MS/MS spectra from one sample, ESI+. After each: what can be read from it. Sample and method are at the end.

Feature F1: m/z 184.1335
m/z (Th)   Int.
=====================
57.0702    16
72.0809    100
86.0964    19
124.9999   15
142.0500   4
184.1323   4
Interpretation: Ion formula C10H18NO2+; adduct and structure open. Estimated probability 1.00. Retention time: 145 s.
Possible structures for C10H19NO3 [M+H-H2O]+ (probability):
  0.24 Val-C5:0, CCCCC(=O)NC(C(=O)O)C(C)C
  0.03 CC(C)CC(=O)NC(C(=O)O)C(C)C
  0.73 something else
Assigned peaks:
  184.1323: C10H18NO2+ precursor
  86.0964: C5H12N+ (loss of C5H6O2)
  72.0809: C4H10N+ (loss of C6H8O2)
  57.0702: C4H9+ (loss of C6H9NO2)

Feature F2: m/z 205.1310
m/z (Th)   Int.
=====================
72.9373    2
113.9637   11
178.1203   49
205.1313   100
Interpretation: Ion formula C10H18N2NaO+; adduct and structure open. Estimated probability 0.94. Retention time: 155 s.
Assigned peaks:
  205.1313: C10H18N2NaO+ precursor
  178.1203: C9H17NNaO+ (loss of HCN)

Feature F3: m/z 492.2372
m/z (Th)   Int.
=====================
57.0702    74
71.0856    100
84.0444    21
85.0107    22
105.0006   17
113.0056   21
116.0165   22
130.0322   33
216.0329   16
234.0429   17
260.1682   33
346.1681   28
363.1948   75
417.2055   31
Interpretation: C21H38N3O8S+; most likely C21H37N3O8S as [M+H]+. No structure assigned. Estimated probability 0.97. Retention time: 158 s.
Possible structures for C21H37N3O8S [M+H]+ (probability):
  0.13 CCCCC(CC)COC(=O)CCSCC(NC(=O)CCC(N)C(=O)O)C(=O)NCC(=O)O (in silico)
  0.04 CCCCCCCCOC(=O)CCSCC(NC(=O)CCC(N)C(=O)O)C(=O)NCC(=O)O (in silico)
  0.83 something else
Assigned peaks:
  417.2055: C19H33N2O6S+ (loss of C2H5NO2)
  363.1948: C16H31N2O5S+ (loss of C5H7NO3)
  346.1681: C16H28NO5S+ (loss of C5H10N2O3)
  260.1682: C13H26NO2S+
  234.0429: C8H12NO5S+
  216.0329: C8H10NO4S+
  130.0322: C5H8NOS+
  116.0165: C4H6NOS+
  113.0056: C5H5OS+
  105.0006: C3H5O2S+
  85.0107: C4H5S+
  84.0444: C4H6NO+
  71.0856: C5H11+
  57.0702: C4H9+

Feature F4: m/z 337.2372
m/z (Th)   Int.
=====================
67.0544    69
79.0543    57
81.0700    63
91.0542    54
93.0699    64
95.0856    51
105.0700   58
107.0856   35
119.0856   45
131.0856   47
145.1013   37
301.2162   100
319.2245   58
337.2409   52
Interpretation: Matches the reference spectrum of PGB1. Formula C20H32O4, ion [M+H]+, structure CCCCCC(O)C=CC1=C(CCCCCCC(=O)O)C(=O)CC1. Retention time: 159 s.
Assigned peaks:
  337.2409: C20H33O4+ precursor
  301.2162: C20H29O2+ (loss of 2 H2O)
  145.1013: C11H13+ (loss of C9H20O4)
  131.0856: C10H11+
  119.0856: C9H11+
  107.0856: C8H11+
  105.0700: C8H9+
  95.0856: C7H11+
  93.0699: C7H9+
  91.0542: C7H7+
  81.0700: C6H9+
  79.0543: C6H7+
  67.0544: C5H7+

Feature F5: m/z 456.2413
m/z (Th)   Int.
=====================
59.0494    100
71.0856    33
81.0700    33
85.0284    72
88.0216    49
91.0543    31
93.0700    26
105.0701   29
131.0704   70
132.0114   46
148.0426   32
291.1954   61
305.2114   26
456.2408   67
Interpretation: Ion formula C23H38NO6S+; adduct and structure open. Estimated probability 0.99. Retention time: 162 s.
Assigned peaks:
  456.2408: C23H38NO6S+ precursor
  305.2114: C19H29O3+ (loss of C4H9NO3S)
  291.1954: C18H27O3+ (loss of C5H11NO3S)
  148.0426: C5H10NO2S+
  132.0114: C4H6NO2S+
  131.0704: C6H11O3+
  105.0701: C8H9+
  93.0700: C7H9+
  91.0543: C7H7+
  88.0216: C3H6NS+
  85.0284: C4H5O2+
  81.0700: C6H9+
  71.0856: C5H11+
  59.0494: C3H7O+

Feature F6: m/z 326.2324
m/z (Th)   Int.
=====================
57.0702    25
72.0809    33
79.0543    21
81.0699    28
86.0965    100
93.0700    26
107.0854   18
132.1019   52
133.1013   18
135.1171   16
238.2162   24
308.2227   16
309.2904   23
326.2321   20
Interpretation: Ion formula C18H32NO4+; adduct and structure open. Estimated probability 1.00. Retention time: 163 s.
Possible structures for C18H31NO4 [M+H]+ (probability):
  0.21 N-<9,10-dihydrojasmonoyl>-(S)-isoleucine, CCCCCC1C(=O)CCC1CC(=O)NC(C(=O)O)C(C)CC
  0.79 something else
Assigned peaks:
  326.2321: C18H32NO4+ precursor
  308.2227: C18H30NO3+ (loss of H2O)
  238.2162: C15H28NO+ (loss of C3H4O3)
  135.1171: C10H15+ (loss of C8H17NO4)
  133.1013: C10H13+ (loss of C8H19NO4)
  132.1019: C6H14NO2+ (loss of C12H18O2)
  107.0854: C8H11+
  93.0700: C7H9+
  86.0965: C5H12N+
  81.0699: C6H9+
  79.0543: C6H7+
  72.0809: C4H10N+
  57.0702: C4H9+

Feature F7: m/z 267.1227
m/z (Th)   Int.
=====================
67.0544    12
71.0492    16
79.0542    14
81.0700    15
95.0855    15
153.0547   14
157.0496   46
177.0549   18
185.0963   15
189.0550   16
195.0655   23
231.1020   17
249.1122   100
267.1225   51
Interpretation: Ion formula C14H19O5+; adduct and structure open. Estimated probability 1.00. Retention time: 165 s.
Assigned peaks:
  267.1225: C14H19O5+ precursor
  249.1122: C14H17O4+ (loss of H2O)
  231.1020: C14H15O3+ (loss of 2 H2O)
  195.0655: C10H11O4+ (loss of C4H8O)
  189.0550: C11H9O3+ (loss of C3H10O2)
  185.0963: C13H13O+ (loss of CH6O4)
  177.0549: C10H9O3+ (loss of C4H10O2)
  157.0496: C7H9O4+ (loss of C7H10O)
  153.0547: C8H9O3+ (loss of C6H10O2)
  95.0855: C7H11+ (loss of C7H8O5)
  81.0700: C6H9+ (loss of C8H10O5)
  79.0542: C6H7+ (loss of C8H12O5)
  71.0492: C4H7O+ (loss of C10H12O4)
  67.0544: C5H7+

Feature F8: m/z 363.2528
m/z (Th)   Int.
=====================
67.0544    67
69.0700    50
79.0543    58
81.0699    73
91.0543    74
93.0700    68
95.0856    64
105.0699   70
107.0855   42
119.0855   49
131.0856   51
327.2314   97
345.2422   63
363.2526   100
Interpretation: Ion formula C22H35O4+; adduct and structure open. Estimated probability 1.00. Retention time: 167 s.
Possible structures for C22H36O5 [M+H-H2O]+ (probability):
  0.14 C=CC(O)(CC=CC1C(O)CC(=O)C1CCCCCCC(=O)O)CCCC
  0.13 1a,1b-dihomo-PGE2 (LMFA03010155), CCCCCC(O)C=CC1C(O)CC(=O)C1CC=CCCCCCC(=O)O
  0.04 CC(C)=CCC(C)C(O)C=CC1C(O)CC(=O)C1CCCCCCC(=O)O
  0.69 something else
Assigned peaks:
  363.2526: C22H35O4+ precursor
  345.2422: C22H33O3+ (loss of H2O)
  327.2314: C22H31O2+ (loss of 2 H2O)
  131.0856: C10H11+
  119.0855: C9H11+
  107.0855: C8H11+
  105.0699: C8H9+
  95.0856: C7H11+
  93.0700: C7H9+
  91.0543: C7H7+
  81.0699: C6H9+
  79.0543: C6H7+
  69.0700: C5H9+
  67.0544: C5H7+

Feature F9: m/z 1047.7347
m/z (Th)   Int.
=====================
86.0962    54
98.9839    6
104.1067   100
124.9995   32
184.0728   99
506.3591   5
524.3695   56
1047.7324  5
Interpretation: Ion formula C52H109N2O14P2+; adduct and structure open. Estimated probability 0.99. Retention time: 184 s.
Assigned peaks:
  1047.7324: C52H109N2O14P2+ precursor
  506.3591: C26H53NO6P+
  184.0728: C5H15NO4P+
  124.9995: C2H6O4P+
  104.1067: C5H14NO+
  98.9839: H4O4P+
  86.0962: C5H12N+

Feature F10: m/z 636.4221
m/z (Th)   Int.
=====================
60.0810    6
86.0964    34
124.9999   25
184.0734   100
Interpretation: Ion formula C32H63NO9P+; adduct and structure open. Estimated probability 0.99. Retention time: 187 s.
Assigned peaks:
  184.0734: C5H15NO4P+
  124.9999: C2H6O4P+
  86.0964: C5H12N+
  60.0810: C3H10N+

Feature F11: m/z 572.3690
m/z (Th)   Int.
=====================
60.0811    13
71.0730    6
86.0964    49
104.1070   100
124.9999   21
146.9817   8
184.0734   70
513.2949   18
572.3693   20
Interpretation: [M+Na]+ of LPC 20:1, C28H56NO7P. Another ion of the same compound would help confirm this. Estimated probability 0.91. Retention time: 194 s.
Assigned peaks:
  572.3693: C28H56NNaO7P+ precursor
  513.2949: C25H47NaO7P+ (loss of C3H9N)
  146.9817: C2H5NaO4P+
  104.1070: C5H14NO+
  86.0964: C5H12N+
  60.0811: C3H10N+

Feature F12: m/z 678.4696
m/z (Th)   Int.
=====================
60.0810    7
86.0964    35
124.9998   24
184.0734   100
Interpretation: Ion formula C35H69NO9P+; adduct and structure open. Estimated probability 0.98. Retention time: 194 s.
Assigned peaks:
  184.0734: C5H15NO4P+
  124.9998: C2H6O4P+
  86.0964: C5H12N+
  60.0810: C3H10N+

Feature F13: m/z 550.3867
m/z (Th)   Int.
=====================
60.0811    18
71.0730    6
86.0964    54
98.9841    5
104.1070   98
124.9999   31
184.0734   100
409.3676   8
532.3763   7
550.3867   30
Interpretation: Ion formula C28H57NO7P+; adduct and structure open. Likely class: Glycerophospholipids. Estimated probability 1.00. Retention time: 196 s.
Assigned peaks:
  550.3867: C28H57NO7P+ precursor
  532.3763: C28H55NO6P+ (loss of H2O)
  409.3676: C26H49O3+ (loss of C2H8NO4P)
  184.0734: C5H15NO4P+
  124.9999: C2H6O4P+
  104.1070: C5H14NO+
  98.9841: H4O4P+
  86.0964: C5H12N+
  60.0811: C3H10N+

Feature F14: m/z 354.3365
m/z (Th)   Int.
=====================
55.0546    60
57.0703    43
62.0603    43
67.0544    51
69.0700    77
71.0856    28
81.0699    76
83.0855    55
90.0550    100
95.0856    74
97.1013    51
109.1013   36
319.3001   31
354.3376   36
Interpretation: Lipid: NAE 20:1 (C22H43NO2, [M+H]+). Retention time: 197 s.
Assigned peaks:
  354.3376: C22H44NO2+ precursor
  319.3001: C22H39O+ (loss of H2O + NH3)
  109.1013: C8H13+
  97.1013: C7H13+
  95.0856: C7H11+
  90.0550: C3H8NO2+
  83.0855: C6H11+
  81.0699: C6H9+
  71.0856: C5H11+
  69.0700: C5H9+
  67.0544: C5H7+
  62.0603: C2H8NO+
  57.0703: C4H9+
  55.0546: C4H7+

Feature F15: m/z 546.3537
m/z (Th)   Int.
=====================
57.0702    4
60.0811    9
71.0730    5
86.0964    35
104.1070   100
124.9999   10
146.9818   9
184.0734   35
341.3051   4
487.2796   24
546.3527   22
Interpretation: Tentative: LPC 18:0 (C26H54NO7P, [M+Na]+). The spectrum gives chain length, not branching or attachment site. Retention time: 199 s.
Assigned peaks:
  546.3527: C26H54NNaO7P+ precursor
  487.2796: C23H45NaO7P+ (loss of C3H9N)
  341.3051: C21H41O3+
  146.9818: C2H5NaO4P+
  104.1070: C5H14NO+
  86.0964: C5H12N+
  60.0811: C3H10N+
  57.0702: C4H9+

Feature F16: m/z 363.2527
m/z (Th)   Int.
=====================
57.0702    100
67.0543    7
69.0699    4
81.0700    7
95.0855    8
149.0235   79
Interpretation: Ion formula C22H35O4+; adduct and structure open. Estimated probability 1.00. Retention time: 205 s.
Assigned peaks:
  149.0235: C8H5O3+
  95.0855: C7H11+
  81.0700: C6H9+
  69.0699: C5H9+
  67.0543: C5H7+
  57.0702: C4H9+

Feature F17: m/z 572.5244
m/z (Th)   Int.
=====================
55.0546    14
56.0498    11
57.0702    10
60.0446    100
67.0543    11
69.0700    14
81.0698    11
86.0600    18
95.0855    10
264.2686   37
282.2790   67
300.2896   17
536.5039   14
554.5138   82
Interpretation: Ion formula C34H70NO5+; adduct and structure open. Estimated probability 1.00. Retention time: 207 s.
Assigned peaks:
  554.5138: C34H68NO4+ (loss of H2O)
  536.5039: C34H66NO3+ (loss of 2 H2O)
  300.2896: C18H38NO2+
  282.2790: C18H36NO+
  264.2686: C18H34N+
  95.0855: C7H11+
  86.0600: C4H8NO+
  81.0698: C6H9+
  69.0700: C5H9+
  67.0543: C5H7+
  60.0446: C2H6NO+
  57.0702: C4H9+
  56.0498: C3H6N+
  55.0546: C4H7+

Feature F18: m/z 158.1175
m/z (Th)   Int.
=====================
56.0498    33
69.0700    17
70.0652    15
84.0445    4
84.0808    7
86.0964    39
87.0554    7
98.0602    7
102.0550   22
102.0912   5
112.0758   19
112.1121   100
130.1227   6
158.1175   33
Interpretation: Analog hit: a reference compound | CCC(=O)NC(C(=O)O)C(C)C | [M+H]+ | delta -15.9949 | -O. Formula C8H15NO2, [M+H]+. The scaffold is a hypothesis. Retention time: 213 s.
Assigned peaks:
  158.1175: C8H16NO2+ precursor
  130.1227: C7H16NO+ (loss of CO)
  112.1121: C7H14N+ (loss of CH2O2)
  112.0758: C6H10NO+ (loss of C2H6O)
  102.0912: C5H12NO+ (loss of C3H4O)
  102.0550: C4H8NO2+ (loss of C4H8)
  98.0602: C5H8NO+ (loss of C3H8O)
  86.0964: C5H12N+ (loss of C3H4O2)
  84.0808: C5H10N+ (loss of C3H6O2)
  84.0445: C4H6NO+ (loss of C4H10O)
  70.0652: C4H8N+ (loss of C4H8O2)
  69.0700: C5H9+ (loss of C3H7NO2)
  56.0498: C3H6N+ (loss of C5H10O2)

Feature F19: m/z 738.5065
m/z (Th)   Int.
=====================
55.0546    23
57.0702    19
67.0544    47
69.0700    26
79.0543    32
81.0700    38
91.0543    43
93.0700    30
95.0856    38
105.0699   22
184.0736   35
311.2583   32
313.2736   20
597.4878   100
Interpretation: Ion formula C41H73NO8P+; adduct and structure open. Estimated probability 0.98. Retention time: 218 s.
Assigned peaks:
  597.4878: C39H65O4+ (loss of C2H8NO4P)
  313.2736: C19H37O3+
  311.2583: C19H35O3+
  184.0736: C5H15NO4P+
  105.0699: C8H9+
  95.0856: C7H11+
  93.0700: C7H9+
  91.0543: C7H7+
  81.0700: C6H9+
  79.0543: C6H7+
  69.0700: C5H9+
  67.0544: C5H7+
  57.0702: C4H9+
  55.0546: C4H7+

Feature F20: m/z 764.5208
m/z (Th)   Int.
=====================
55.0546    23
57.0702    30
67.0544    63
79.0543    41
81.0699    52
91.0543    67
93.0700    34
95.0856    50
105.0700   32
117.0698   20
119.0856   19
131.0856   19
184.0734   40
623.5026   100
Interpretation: Ion formula C43H75NO8P+; adduct and structure open. Likely class: Glycerophospholipids. Estimated probability 0.99. Retention time: 219 s.
Assigned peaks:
  623.5026: C41H67O4+ (loss of C2H8NO4P)
  184.0734: C5H15NO4P+
  131.0856: C10H11+
  119.0856: C9H11+
  117.0698: C9H9+
  105.0700: C8H9+
  95.0856: C7H11+
  93.0700: C7H9+
  91.0543: C7H7+
  81.0699: C6H9+
  79.0543: C6H7+
  67.0544: C5H7+
  57.0702: C4H9+
  55.0546: C4H7+

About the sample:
Sample origin: Mus musculus
Acquired on: Q Exactive
Material: large intestine tissue
Method: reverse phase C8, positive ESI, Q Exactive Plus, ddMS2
Health: Chagas disease
Setting: 5 cm from anus
Time: 12 days post infection
Treatment: Trypanosoma cruzi infection
Project: Mice GIMap Large-Intestine Positive
